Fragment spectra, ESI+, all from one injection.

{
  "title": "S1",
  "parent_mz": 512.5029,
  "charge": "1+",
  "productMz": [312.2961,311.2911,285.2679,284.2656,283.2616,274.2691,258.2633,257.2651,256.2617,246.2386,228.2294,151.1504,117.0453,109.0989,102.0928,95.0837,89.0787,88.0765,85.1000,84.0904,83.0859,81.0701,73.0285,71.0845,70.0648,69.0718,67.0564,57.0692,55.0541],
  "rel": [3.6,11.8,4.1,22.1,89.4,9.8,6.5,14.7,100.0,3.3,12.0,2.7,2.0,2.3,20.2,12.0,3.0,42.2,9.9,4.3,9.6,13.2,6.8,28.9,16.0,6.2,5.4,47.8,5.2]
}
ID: The ion is C32H66NO3+. Class: Fatty Acyls. Elutes at 183 s.
Peak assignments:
- 311.2911 = C20H39O2+
- 283.2616 = C18H35O2+
- 256.2617 = C16H34NO+
- 228.2294 = C14H30NO+
- 95.0837 = C7H11+
- 85.1000 = C6H13+
- 83.0859 = C6H11+
- 81.0701 = C6H9+
- 73.0285 = C3H5O2+
- 71.0845 = C5H11+
- 57.0692 = C4H9+
- 55.0541 = C4H7+

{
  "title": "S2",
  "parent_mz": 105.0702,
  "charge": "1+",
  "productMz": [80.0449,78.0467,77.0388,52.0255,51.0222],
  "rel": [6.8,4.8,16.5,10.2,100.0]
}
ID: The ion is C8H9+. Possibly formed in the source. Elutes at 185 s.
Peak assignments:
- 77.0388 = C6H5+ (loss of C2H4)
- 51.0222 = C4H3+ (loss of C4H6)

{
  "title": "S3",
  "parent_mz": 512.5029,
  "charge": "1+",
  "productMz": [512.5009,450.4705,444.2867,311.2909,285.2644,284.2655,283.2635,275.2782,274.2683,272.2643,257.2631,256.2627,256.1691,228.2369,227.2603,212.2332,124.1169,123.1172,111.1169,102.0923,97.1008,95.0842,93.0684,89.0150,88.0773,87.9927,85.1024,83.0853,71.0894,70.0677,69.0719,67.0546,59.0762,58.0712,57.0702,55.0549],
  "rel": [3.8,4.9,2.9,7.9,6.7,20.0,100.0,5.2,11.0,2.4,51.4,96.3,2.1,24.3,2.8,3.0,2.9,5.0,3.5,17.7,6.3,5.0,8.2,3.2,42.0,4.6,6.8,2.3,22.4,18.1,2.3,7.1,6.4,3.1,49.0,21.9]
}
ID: The ion is C32H66NO3+. Elutes at 187 s.
Peak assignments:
- 512.5009 = C32H66NO3+ precursor
- 311.2909 = C20H39O2+
- 283.2635 = C18H35O2+
- 256.2627 = C16H34NO+
- 123.1172 = C9H15+
- 97.1008 = C7H13+
- 95.0842 = C7H11+
- 93.0684 = C7H9+
- 85.1024 = C6H13+
- 67.0546 = C5H7+
- 57.0702 = C4H9+
- 55.0549 = C4H7+

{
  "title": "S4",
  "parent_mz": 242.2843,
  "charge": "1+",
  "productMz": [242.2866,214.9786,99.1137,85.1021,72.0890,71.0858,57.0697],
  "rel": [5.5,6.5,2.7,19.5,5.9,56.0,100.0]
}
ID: The ion is C16H36N+. Class: Organonitrogen compounds. Elutes at 153 s.
Peak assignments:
- 85.1021 = C6H13+
- 71.0858 = C5H11+
- 57.0697 = C4H9+

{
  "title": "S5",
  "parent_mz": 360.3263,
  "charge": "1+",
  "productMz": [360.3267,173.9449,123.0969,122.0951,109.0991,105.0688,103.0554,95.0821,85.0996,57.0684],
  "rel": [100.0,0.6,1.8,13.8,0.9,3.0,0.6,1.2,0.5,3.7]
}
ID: C24H42NO+; most likely C24H41NO as [M+H]+. No structure assigned. Class: Fatty Acyls. Elutes at 184 s.
Peak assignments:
- 360.3267 = C24H42NO+ precursor
- 122.0951 = C8H12N+
- 105.0688 = C8H9+
- 103.0554 = C8H7+
- 57.0684 = C4H9+
Ranked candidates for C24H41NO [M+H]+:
- C16 0 N-Acyl 2-phenylethylamine, CCCCCCCCCCCCCCCC(=O)NCCc1ccccc1 0.30
- not listed 0.70

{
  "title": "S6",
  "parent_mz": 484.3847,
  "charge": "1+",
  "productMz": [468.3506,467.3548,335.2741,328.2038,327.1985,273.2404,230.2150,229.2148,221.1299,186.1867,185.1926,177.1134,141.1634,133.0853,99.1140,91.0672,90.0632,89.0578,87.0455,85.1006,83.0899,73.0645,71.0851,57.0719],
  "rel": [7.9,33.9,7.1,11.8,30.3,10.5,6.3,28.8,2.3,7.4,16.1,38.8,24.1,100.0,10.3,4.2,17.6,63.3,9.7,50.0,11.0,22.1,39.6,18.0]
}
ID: The ion is C24H54NO8+. Class: Organooxygen compounds. Elutes at 141 s.
Peak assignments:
- 468.3506 = C23H50NO8+ (loss of CH4)
- 467.3548 = C24H51O8+ (loss of NH3)
- 327.1985 = C14H31O8+
- 229.2148 = C14H29O2+
- 141.1634 = C10H21+
- 133.0853 = C6H13O3+
- 89.0578 = C4H9O2+
- 85.1006 = C6H13+
- 73.0645 = C4H9O+
- 71.0851 = C5H11+

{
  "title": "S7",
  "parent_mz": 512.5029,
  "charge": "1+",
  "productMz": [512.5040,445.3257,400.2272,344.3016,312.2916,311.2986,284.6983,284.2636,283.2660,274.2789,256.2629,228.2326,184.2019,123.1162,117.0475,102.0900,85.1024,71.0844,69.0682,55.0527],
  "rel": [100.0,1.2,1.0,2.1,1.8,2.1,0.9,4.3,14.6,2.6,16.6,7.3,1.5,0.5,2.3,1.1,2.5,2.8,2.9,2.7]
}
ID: The ion is C32H66NO3+. Elutes at 186 s.
Peak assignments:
- 512.5040 = C32H66NO3+ precursor
- 312.2916 = C19H38NO2+
- 256.2629 = C16H34NO+
- 228.2326 = C14H30NO+
- 102.0900 = C5H12NO+
- 85.1024 = C6H13+
- 71.0844 = C5H11+
- 69.0682 = C5H9+
- 55.0527 = C4H7+

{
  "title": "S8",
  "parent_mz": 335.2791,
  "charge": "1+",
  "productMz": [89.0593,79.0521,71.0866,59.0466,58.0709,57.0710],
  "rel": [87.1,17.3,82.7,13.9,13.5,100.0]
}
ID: C18H39O5+; most likely C18H38O5 as [M+H]+. No structure assigned. Class: Organooxygen compounds. Elutes at 143 s.
Peak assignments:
- 71.0866 = C5H11+
- 57.0710 = C4H9+
Ranked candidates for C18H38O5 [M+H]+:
- CCCCCCCCOCC(C)OCC(C)OCCOCCO (in silico) 0.06
- 2-[2-[2-(2-decoxyethoxy)ethoxy]ethoxy]ethanol, CCCCCCCCCCOCCOCCOCCOCCO 0.06
- CCCCC(CC)COCC(C)OCC(C)OCCOCCO (in silico) 0.05
- not listed 0.83

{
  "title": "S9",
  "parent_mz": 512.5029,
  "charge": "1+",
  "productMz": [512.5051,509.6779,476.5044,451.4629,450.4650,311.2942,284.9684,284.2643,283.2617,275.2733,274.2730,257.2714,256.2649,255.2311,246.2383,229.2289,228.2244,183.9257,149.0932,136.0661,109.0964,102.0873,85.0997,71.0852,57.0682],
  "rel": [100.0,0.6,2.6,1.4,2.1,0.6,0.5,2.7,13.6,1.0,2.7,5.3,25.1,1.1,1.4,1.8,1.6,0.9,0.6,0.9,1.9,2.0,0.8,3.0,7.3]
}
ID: The ion is C32H66NO3+. Elutes at 189 s.
Peak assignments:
- 512.5051 = C32H66NO3+ precursor
- 450.4650 = C30H60NO+ (loss of C2H6O2)
- 283.2617 = C18H35O2+
- 274.2730 = C16H36NO2+
- 256.2649 = C16H34NO+
- 255.2311 = C16H31O2+
- 71.0852 = C5H11+
- 57.0682 = C4H9+

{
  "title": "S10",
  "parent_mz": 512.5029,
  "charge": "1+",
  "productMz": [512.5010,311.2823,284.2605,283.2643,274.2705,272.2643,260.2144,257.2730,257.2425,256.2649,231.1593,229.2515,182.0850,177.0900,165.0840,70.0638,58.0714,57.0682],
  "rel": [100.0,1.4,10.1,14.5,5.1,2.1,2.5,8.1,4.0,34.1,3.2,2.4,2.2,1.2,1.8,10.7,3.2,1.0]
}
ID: The ion is C32H66NO3+. Elutes at 179 s.
Peak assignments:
- 512.5010 = C32H66NO3+ precursor
- 283.2643 = C18H35O2+
- 274.2705 = C16H36NO2+
- 256.2649 = C16H34NO+
- 229.2515 = C15H33O+
- 70.0638 = C4H8N+

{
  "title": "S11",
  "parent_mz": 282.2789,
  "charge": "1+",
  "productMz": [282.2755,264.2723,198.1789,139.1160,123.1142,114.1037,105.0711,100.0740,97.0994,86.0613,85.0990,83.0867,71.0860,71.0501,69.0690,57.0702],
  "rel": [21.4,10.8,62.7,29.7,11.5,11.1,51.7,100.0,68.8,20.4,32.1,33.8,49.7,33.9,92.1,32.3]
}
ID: C18H36NO+; most likely C18H35NO as [M+H]+. No structure assigned. Class: Fatty Acyls. Elutes at 182 s.
Peak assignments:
- 282.2755 = C18H36NO+ precursor
- 105.0711 = C8H9+
- 100.0740 = C5H10NO+
- 97.0994 = C7H13+
- 86.0613 = C4H8NO+
- 83.0867 = C6H11+
- 71.0860 = C5H11+
- 71.0501 = C4H7O+
- 69.0690 = C5H9+
- 57.0702 = C4H9+

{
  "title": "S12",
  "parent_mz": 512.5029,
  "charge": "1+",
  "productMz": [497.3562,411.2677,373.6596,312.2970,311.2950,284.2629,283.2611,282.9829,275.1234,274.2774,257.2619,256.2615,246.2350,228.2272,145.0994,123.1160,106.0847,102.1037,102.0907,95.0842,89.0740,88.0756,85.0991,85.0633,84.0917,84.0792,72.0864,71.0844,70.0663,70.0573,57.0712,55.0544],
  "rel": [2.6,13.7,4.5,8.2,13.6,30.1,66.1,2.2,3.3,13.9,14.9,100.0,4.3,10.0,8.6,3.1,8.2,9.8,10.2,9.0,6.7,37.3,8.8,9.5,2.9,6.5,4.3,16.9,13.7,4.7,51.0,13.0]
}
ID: The ion is C32H66NO3+. Class: Fatty Acyls. Elutes at 179 s.
Peak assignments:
- 311.2950 = C20H39O2+
- 283.2611 = C18H35O2+
- 256.2615 = C16H34NO+
- 145.0994 = C11H13+
- 95.0842 = C7H11+
- 85.0633 = C5H9O+
- 71.0844 = C5H11+
- 57.0712 = C4H9+
- 55.0544 = C4H7+

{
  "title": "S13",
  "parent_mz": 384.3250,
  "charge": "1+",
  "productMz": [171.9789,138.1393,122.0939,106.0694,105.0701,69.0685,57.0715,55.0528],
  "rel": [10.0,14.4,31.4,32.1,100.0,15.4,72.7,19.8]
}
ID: The ion is C26H42NO+. Class: Fatty Acyls. Elutes at 180 s.
Peak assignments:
- 105.0701 = C8H9+
- 69.0685 = C5H9+
- 55.0528 = C4H7+

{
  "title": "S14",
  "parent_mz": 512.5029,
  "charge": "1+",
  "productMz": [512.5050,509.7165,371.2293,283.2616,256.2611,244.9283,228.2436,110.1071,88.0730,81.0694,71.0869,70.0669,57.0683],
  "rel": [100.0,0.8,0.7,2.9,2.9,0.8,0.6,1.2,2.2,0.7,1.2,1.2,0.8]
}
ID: The ion is C32H66NO3+. Class: Fatty Acyls. Elutes at 190 s.
Peak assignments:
- 512.5050 = C32H66NO3+ precursor
- 283.2616 = C18H35O2+
- 256.2611 = C16H34NO+
- 81.0694 = C6H9+
- 71.0869 = C5H11+
- 57.0683 = C4H9+

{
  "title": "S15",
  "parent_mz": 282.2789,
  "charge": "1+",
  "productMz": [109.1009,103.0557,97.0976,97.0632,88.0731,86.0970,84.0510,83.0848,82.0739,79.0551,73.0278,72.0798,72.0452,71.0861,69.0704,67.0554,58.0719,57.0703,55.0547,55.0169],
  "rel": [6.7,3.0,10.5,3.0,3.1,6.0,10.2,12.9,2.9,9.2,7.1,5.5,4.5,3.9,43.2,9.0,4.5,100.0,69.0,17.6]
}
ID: The ion is C18H36NO+. Class: Fatty Acyls. Elutes at 180 s.
Peak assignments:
- 109.1009 = C8H13+
- 86.0970 = C5H12N+
- 83.0848 = C6H11+
- 79.0551 = C6H7+
- 72.0798 = C4H10N+
- 72.0452 = C3H6NO+
- 69.0704 = C5H9+
- 67.0554 = C5H7+
- 57.0703 = C4H9+
- 55.0547 = C4H7+
- 55.0169 = C3H3O+

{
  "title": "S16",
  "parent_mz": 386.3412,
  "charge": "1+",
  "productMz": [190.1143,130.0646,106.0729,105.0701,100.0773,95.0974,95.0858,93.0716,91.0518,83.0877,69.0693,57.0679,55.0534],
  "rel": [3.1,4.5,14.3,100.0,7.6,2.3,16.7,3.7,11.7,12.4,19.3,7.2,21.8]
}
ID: The ion is C26H44NO+. Elutes at 186 s.
Peak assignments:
- 130.0646 = C9H8N+
- 105.0701 = C8H9+
- 95.0858 = C7H11+
- 69.0693 = C5H9+
- 55.0534 = C4H7+

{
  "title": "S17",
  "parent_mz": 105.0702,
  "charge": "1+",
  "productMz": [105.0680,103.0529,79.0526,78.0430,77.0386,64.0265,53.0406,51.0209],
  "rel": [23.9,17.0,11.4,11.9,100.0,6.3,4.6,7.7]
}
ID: The ion is C8H9+. Possibly formed in the source. Elutes at 185 s.
Peak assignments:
- 105.0680 = C8H9+ precursor
- 79.0526 = C6H7+ (loss of C2H2)
- 77.0386 = C6H5+ (loss of C2H4)

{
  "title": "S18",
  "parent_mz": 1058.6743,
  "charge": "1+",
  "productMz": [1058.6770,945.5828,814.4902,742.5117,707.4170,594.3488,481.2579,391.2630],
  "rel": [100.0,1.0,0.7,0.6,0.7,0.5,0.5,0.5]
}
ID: C53H93N7NaO13+; most likely C53H93N7O13 as [M+Na]+. No structure assigned. Class: Peptidomimetics. Elutes at 169 s.
Ranked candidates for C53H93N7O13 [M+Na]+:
- Surfactin C, CC(C)CCCCCCCCCC1CC(O)=NC(CCC(=O)O)C(O)=NC(CC(C)C)C(O)=NC(CC(C)C)C(O)=NC(C(C)C)C(O)=NC(CC(=O)O)C(O)=NC(CC(C)C)C(O)=NC(CC(C)C)C(=O)O1 0.05
- CCCCCCCCCCCCC1CC(=O)NC(CCC(=O)O)C(=O)NC(CC(C)C)C(=O)NC(CC(C)C)C(=O)NC(C(C)C)C(=O)NC(CC(=O)O)C(=O)NC(CC(C)C)C(=O)NC(CC(C)C)C(=O)O1 0.03
- CCC(C)CCCCCCCCC1CC(=O)NC(CCC(=O)O)C(=O)NC(CC(C)C)C(=O)NC(CC(C)C)C(=O)NC(C(C)C)C(=O)NC(CC(=O)O)C(=O)NC(CC(C)C)C(=O)NC(C(C)CC)C(=O)O1 0.03
- not listed 0.89

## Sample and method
Source: Antarctic bacteria
MS platform: Agilent QTOF
Study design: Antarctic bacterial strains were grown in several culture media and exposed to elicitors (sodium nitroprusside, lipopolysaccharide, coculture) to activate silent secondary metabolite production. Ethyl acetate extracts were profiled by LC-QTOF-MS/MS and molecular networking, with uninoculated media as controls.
This injection: treatment: untreated control; medium: CGA
Dataset: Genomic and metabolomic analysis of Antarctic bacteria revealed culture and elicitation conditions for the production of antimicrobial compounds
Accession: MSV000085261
